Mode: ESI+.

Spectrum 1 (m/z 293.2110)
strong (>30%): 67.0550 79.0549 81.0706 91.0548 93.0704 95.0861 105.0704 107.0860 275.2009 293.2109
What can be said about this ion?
Composition C18H29O3+; not identified further. (p = 1.00).

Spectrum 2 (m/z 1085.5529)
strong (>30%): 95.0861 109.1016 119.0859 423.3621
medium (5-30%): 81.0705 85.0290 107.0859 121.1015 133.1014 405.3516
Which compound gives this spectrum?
Composition C54H85O22+; not identified further. (p = 0.96).

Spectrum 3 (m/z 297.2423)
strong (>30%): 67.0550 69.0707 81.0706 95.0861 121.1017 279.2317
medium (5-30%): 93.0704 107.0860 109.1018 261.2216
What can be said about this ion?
Composition C18H33O3+; not identified further. (p = 1.00).

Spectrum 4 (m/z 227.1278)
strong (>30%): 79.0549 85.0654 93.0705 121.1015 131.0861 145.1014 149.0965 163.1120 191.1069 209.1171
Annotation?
Composition C12H19O4+; not identified further. (p = 1.00).

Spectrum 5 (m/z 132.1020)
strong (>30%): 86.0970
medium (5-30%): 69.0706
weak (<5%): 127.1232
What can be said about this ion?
Ion C6H14NO2+, likely [M+H]+ of C6H13NO2; structure open. (p = 0.94).
Ranked candidates for C6H13NO2 [M+H]+: Leucine, CC(C)CC(N)C(=O)O (0.32) | Isoleucine, CCC(C)C(N)C(=O)O (0.09) | Norleucine, CCCCC(N)C(=O)O (0.04) | none of these (0.55)

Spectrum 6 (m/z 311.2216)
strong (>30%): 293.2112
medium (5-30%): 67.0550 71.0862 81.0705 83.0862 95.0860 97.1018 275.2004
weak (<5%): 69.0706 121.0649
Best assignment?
Composition C18H31O4+; not identified further. (p = 1.00).

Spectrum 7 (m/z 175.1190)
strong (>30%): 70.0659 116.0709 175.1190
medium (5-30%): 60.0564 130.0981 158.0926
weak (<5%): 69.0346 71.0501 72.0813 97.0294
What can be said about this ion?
[M+H]+ of Arginine (C6H14N4O2); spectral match. N=C(N)NCCCC(N)C(=O)O. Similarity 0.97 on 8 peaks.

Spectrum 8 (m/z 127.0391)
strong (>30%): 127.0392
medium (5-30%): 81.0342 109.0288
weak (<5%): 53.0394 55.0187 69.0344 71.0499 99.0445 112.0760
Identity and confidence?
Composition C6H7O3+; not identified further. (p = 1.00).

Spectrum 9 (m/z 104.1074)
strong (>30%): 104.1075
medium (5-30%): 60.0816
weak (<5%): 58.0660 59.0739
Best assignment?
Choline, C[N+](C)(C)CCO; C5H14NO, [M]+. No standard was run. (p = 0.93).
Ranked candidates for C5H14NO [M]+: Choline, C[N+](C)(C)CCO (0.93) | none of these (0.07)

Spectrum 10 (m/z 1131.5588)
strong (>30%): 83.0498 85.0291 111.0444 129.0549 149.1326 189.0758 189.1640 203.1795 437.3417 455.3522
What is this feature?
Composition C55H87O24+; not identified further. (p = 1.00).

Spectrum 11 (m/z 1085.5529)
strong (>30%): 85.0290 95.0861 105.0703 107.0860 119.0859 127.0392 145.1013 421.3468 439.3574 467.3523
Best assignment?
Composition C54H85O22+; not identified further. (p = 0.99).

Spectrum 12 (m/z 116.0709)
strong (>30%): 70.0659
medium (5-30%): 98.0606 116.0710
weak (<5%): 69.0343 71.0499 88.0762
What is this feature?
Proline, O=C(O)C1CCCN1; C5H9NO2, [M+H]+. No standard was run. (p = 0.90).
Ranked candidates for C5H9NO2 [M+H]+: Proline, O=C(O)C1CCCN1 (0.90) | none of these (0.10)

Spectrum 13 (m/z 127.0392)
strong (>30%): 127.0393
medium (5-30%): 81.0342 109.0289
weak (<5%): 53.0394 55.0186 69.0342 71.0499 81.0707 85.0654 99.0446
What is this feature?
Composition C6H7O3+; not identified further. (p = 1.00).

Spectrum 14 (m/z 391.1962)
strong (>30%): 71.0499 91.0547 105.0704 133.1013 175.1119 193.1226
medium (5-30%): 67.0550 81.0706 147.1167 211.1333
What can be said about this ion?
Ion C18H31O9+, likely [M+H]+ of C18H30O9; structure open. (p = 0.94).

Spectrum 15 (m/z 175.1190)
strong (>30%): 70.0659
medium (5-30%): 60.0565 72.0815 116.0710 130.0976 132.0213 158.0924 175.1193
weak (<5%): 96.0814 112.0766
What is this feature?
Neutral formula C6H14N4O2 ([M+H]+); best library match Arginine, SMILES C(N)(CCCNC(=N)N)C(=O)O. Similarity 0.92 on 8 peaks.

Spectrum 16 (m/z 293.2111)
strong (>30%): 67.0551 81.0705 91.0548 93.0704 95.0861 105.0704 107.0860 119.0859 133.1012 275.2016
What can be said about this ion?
Composition C18H29O3+; not identified further. (p = 1.00).

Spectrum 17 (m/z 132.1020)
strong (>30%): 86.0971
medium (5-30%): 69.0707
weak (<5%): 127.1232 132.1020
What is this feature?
Ion C6H14NO2+, likely [M+H]+ of C6H13NO2; structure open. (p = 0.93).
Ranked candidates for C6H13NO2 [M+H]+: Leucine, CC(C)CC(N)C(=O)O (0.32) | Isoleucine, CCC(C)C(N)C(=O)O (0.10) | Norleucine, CCCCC(N)C(=O)O (0.05) | none of these (0.53)

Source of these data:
MS platform: Q Exactive Orbitrap
